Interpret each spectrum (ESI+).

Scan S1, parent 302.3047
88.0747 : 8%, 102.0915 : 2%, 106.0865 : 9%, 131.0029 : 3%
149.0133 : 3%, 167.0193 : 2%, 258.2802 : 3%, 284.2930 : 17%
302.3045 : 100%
The ion is C18H40NO2+. Estimated probability 1.00. Retention time: 5.9 min.
Annotated peaks: m/z 284.2930 C18H38NO+; m/z 302.3045 C18H40NO2+ (precursor)

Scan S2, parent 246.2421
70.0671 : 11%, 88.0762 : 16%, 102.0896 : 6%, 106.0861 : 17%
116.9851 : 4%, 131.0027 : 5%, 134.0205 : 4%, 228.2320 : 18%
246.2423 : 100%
The ion is C14H32NO2+. Estimated probability 1.00. Retention time: 4.5 min.
Annotated peaks: m/z 228.2320 C14H30NO+; m/z 246.2423 C14H32NO2+ (precursor)

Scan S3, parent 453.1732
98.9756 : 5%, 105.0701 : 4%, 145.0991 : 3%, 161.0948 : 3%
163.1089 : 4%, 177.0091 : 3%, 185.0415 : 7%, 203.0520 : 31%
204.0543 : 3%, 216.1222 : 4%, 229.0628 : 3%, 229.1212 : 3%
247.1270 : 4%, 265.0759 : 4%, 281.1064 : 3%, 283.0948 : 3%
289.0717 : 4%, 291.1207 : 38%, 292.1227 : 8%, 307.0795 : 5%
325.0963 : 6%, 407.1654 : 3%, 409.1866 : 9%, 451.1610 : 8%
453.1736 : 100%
C20H30NaO10+; most likely C20H30O10 as [M+Na]+. No structure assigned. Estimated probability 0.96. Retention time: 3.6 min.
Annotated peaks: m/z 105.0701 C8H9+; m/z 161.0948 C11H13O+; m/z 163.1089 C9H16NaO+; m/z 185.0415 C6H10NaO5+; m/z 203.0520 C6H12NaO6+; m/z 229.1212 C15H17O2+; m/z 283.0948 C17H15O4+; m/z 307.0795 C13H16NaO7+; m/z 407.1654 C19H28NaO8+; m/z 453.1736 C20H30NaO10+ (precursor)

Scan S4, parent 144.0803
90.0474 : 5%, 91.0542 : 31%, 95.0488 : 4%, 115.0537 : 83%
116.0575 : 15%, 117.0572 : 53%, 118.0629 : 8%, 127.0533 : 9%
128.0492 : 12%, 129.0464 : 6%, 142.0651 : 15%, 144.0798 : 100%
The ion is C10H10N+. Estimated probability 1.00. Retention time: 4.9 min.
Annotated peaks: m/z 91.0542 C7H7+; m/z 115.0537 C9H7+; m/z 117.0572 C8H7N+•; m/z 127.0533 C10H7+; m/z 128.0492 C9H6N+; m/z 144.0798 C10H10N+ (precursor)

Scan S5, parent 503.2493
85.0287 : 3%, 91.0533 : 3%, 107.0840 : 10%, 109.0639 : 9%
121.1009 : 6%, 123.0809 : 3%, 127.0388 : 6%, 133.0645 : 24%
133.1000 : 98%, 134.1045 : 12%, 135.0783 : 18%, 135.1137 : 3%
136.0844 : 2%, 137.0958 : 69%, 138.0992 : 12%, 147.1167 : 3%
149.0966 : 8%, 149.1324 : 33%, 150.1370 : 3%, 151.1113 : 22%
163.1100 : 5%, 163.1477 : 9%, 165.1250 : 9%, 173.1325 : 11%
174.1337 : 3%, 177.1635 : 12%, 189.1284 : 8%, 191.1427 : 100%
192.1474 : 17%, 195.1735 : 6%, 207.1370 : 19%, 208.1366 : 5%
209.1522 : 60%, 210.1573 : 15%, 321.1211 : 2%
The ion is C24H39O11+. Estimated probability 1.00. Retention time: 3.4 min.
Annotated peaks: m/z 109.0639 C7H9O+; m/z 121.1009 C9H13+; m/z 127.0388 C6H7O3+; m/z 133.0645 C9H9O+; m/z 133.1000 C10H13+; m/z 137.0958 C9H13O+; m/z 149.0966 C10H13O+; m/z 149.1324 C11H17+; m/z 151.1113 C10H15O+; m/z 163.1477 C12H19+; m/z 173.1325 C13H17+; m/z 177.1635 C13H21+; m/z 191.1427 C13H19O+; m/z 195.1735 C13H23O+; m/z 207.1370 C13H19O2+; m/z 209.1522 C13H21O2+

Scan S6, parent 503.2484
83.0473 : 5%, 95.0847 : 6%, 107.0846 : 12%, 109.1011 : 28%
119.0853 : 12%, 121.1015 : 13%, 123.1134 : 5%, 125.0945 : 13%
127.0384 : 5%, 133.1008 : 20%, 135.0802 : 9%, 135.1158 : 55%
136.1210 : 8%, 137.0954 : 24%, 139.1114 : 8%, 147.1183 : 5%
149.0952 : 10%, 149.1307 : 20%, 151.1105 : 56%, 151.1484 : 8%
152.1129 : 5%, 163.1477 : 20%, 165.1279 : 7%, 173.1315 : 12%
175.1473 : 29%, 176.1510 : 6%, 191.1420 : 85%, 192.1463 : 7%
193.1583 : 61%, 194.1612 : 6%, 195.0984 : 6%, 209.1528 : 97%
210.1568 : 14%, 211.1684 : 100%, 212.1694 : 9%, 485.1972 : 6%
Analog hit: 2-Cyclohexen-1-one, 3,5,5-trimethyl-4-[3-[(6-O-beta-D-xylopyranosyl-beta-D-glucopyranosyl)oxy]butyl]- | CC1=C(CCC(C)OC2OC(COC3OCC(O)C(O)C3O)C(O)C(O)C2O)C(C)(C)CC(=O)C1 | [M+H]+ | delta -2.0157 | -H2. (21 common, 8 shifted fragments) That gives C24H38O11 ([M+H]+). The formula is firmer than the structure. Retention time: 3.5 min.
Annotated peaks: m/z 95.0847 C7H11+; m/z 107.0846 C8H11+; m/z 109.1011 C8H13+; m/z 119.0853 C9H11+; m/z 121.1015 C9H13+; m/z 133.1008 C10H13+; m/z 135.0802 C9H11O+; m/z 135.1158 C10H15+; m/z 137.0954 C9H13O+; m/z 139.1114 C9H15O+; m/z 149.0952 C10H13O+; m/z 151.1105 C10H15O+; m/z 151.1484 C11H19+; m/z 163.1477 C12H19+; m/z 173.1315 C13H17+; m/z 175.1473 C13H19+; m/z 191.1420 C13H19O+; m/z 193.1583 C13H21O+; m/z 209.1528 C13H21O2+; m/z 211.1684 C13H23O2+

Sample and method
Source given for the study: food metagenome
Instrument: maXis
Study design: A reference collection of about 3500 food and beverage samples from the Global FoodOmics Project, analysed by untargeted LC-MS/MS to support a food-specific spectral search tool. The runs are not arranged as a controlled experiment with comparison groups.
Extract: ethanol
Material: food and beverage
Method: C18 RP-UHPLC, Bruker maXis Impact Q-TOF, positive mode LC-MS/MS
Dataset: Global Foodomics dataset 3500
Keywords: food
